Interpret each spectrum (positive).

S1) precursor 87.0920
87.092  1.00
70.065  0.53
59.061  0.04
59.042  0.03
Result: Ion formula C4H11N2+; adduct and structure open. (p = 0.98). RT 17.4 min.
Structure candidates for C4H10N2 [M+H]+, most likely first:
- 0.14 3-iminobutan-2-amine, CC(=N)C(C)N
- 0.06 2-methylcyclopropane-1,1-diamine, CC1CC1(N)N
- 0.80 other
Peak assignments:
- 59.061 C2H7N2+ (loss of C2H4)
- 70.065 C4H8N+ (loss of NH3)
- 87.092 C4H11N2+ (precursor)

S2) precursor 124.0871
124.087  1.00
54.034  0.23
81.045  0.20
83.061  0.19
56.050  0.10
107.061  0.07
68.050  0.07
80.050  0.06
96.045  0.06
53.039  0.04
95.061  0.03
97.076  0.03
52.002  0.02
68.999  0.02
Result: Ion formula C6H10N3+; adduct and structure open. (p = 1.00). RT 16.7 min.
Peak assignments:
- 53.039 C4H5+ (loss of C2H5N3)
- 54.034 C3H4N+ (loss of C3H6N2)
- 56.050 C3H6N+ (loss of C3H4N2)
- 68.050 C4H6N+ (loss of C2H4N2)
- 80.050 C5H6N+ (loss of CH4N2)
- 81.045 C4H5N2+ (loss of C2H5N)
- 83.061 C4H7N2+ (loss of C2H3N)
- 95.061 C5H7N2+ (loss of CH3N)
- 97.076 C5H9N2+ (loss of HCN)
- 107.061 C6H7N2+ (loss of NH3)
- 124.087 C6H10N3+ (precursor)

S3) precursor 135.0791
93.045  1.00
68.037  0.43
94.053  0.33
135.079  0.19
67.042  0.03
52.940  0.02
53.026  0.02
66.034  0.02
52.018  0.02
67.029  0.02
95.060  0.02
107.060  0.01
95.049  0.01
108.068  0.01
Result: Not annotated. RT 16.5 min.

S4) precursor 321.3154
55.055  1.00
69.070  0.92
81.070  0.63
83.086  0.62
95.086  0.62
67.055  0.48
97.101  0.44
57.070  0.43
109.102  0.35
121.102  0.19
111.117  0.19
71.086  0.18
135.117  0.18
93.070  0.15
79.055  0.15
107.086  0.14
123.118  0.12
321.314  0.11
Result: Ion formula C22H41O+; adduct and structure open. (p = 1.00). RT 16.3 min.
Peak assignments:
- 55.055 C4H7+
- 57.070 C4H9+
- 67.055 C5H7+
- 69.070 C5H9+
- 71.086 C5H11+
- 79.055 C6H7+
- 81.070 C6H9+
- 83.086 C6H11+
- 93.070 C7H9+
- 95.086 C7H11+
- 97.101 C7H13+
- 107.086 C8H11+
- 109.102 C8H13+
- 111.117 C8H15+
- 121.102 C9H13+
- 123.118 C9H15+ (loss of C13H26O)
- 135.117 C10H15+ (loss of C12H26O)
- 321.314 C22H41O+ (precursor)

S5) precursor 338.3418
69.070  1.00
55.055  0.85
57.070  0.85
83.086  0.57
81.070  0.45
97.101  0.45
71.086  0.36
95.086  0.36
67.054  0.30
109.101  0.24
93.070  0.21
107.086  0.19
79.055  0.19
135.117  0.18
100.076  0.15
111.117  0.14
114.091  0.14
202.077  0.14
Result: Ion C22H44NO+, likely [M+H]+ of C22H43NO; structure open. Class: Fatty Acyls. (p = 0.96). RT 17.7 min.
Peak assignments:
- 55.055 C4H7+
- 57.070 C4H9+
- 67.054 C5H7+
- 69.070 C5H9+
- 71.086 C5H11+
- 79.055 C6H7+
- 81.070 C6H9+
- 83.086 C6H11+
- 93.070 C7H9+
- 95.086 C7H11+
- 97.101 C7H13+
- 100.076 C5H10NO+
- 107.086 C8H11+
- 109.101 C8H13+
- 111.117 C8H15+
- 114.091 C6H12NO+
- 135.117 C10H15+

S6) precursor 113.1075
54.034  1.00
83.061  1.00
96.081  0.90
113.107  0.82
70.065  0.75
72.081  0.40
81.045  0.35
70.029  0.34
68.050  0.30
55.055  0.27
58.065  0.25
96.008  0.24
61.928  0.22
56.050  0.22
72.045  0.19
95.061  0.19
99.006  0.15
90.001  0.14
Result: Ion formula C6H13N2+; adduct and structure open. (p = 0.97). RT 18.6 min.
Peak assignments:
- 54.034 C3H4N+ (loss of C3H9N)
- 55.055 C4H7+ (loss of C2H6N2)
- 56.050 C3H6N+ (loss of C3H7N)
- 58.065 C3H8N+ (loss of C3H5N)
- 68.050 C4H6N+ (loss of C2H7N)
- 70.065 C4H8N+ (loss of C2H5N)
- 72.081 C4H10N+ (loss of C2H3N)
- 83.061 C4H7N2+ (loss of C2H6)
- 96.081 C6H10N+ (loss of NH3)
- 113.107 C6H13N2+ (precursor)

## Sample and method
MS platform: Orbitrap Fusion Lumos
Study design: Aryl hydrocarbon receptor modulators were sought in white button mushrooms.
Preparation in this study: Orbitrap Fusion Lumos LC-MS/MS of authentic standards for comparison with mushroom extract.
This injection: material: benzothiazole; run type: standard
Project: Isolation and Identification of Aryl Hydrocarbon Receptor Modulators in White Button Mushrooms (Agaricus bisporus)
